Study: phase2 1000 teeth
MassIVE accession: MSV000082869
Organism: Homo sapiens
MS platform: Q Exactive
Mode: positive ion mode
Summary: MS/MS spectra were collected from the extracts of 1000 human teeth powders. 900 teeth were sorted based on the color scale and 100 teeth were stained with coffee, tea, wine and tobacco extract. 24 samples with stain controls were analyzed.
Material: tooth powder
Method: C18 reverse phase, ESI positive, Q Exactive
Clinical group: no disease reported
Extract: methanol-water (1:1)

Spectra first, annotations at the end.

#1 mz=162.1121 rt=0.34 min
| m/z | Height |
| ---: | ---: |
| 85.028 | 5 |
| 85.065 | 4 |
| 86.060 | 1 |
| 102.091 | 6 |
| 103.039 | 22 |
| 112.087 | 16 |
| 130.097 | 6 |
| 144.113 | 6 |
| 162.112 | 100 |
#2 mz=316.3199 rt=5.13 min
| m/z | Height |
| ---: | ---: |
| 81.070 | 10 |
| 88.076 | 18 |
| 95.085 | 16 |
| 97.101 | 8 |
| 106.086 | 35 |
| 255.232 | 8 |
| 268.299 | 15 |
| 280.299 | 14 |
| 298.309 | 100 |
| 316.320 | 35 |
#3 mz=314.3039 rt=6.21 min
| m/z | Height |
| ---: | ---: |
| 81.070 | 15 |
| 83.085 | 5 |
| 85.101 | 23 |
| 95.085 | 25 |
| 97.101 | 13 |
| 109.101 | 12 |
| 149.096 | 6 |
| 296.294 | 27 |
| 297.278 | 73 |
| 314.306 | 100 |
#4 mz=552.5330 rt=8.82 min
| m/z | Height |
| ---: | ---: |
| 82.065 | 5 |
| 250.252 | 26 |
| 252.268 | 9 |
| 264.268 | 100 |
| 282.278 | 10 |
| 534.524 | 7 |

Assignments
1 (162.1121): Ion formula C7H16NO3+; adduct and structure open. Likely class: Organonitrogen compounds. Confidence 0.99.
Peak formulas, by exact mass: 85.028 C4H5O2+ (loss of C3H11NO); 85.065 C5H9O+ (loss of C2H7NO2); 86.060 C4H8NO+ (loss of C3H8O2); 102.091 C5H12NO+ (loss of C2H4O2); 103.039 C4H7O3+ (loss of C3H9N); 162.112 C7H16NO3+ (precursor)
2 (316.3199): Ion formula C19H42NO2+; adduct and structure open.
Peak formulas, by exact mass: 81.070 C6H9+; 95.085 C7H11+; 97.101 C7H13+; 268.299 C18H38N+ (loss of CH4O2); 280.299 C19H38N+ (loss of 2 H2O); 298.309 C19H40NO+ (loss of H2O); 316.320 C19H42NO2+ (precursor)
3 (314.3039): [M+H]+, C19H39NO2, CCCCCCCCCCCCCCCCC(=O)NCCO, Heptadecanoyl Ethanolamide [level 2] Chain isomers are possible. Compound class: Organic nitrogen compounds / Organonitrogen compounds.
Peak formulas, by exact mass: 81.070 C6H9+; 83.085 C6H11+; 85.101 C6H13+; 95.085 C7H11+; 97.101 C7H13+; 109.101 C8H13+; 296.294 C19H38NO+ (loss of H2O); 297.278 C19H37O2+ (loss of NH3); 314.306 C19H40NO2+ (precursor)
4 (552.5330): Fragments are those of a ceramide. Mass fits Cer 18:1;O2/17:0, C35H69NO3, as [M+H]+.
Peak formulas, by exact mass: 82.065 C5H8N+; 250.252 C17H32N+; 252.268 C17H34N+; 264.268 C18H34N+; 282.278 C18H36NO+; 534.524 C35H68NO2+ (loss of H2O)
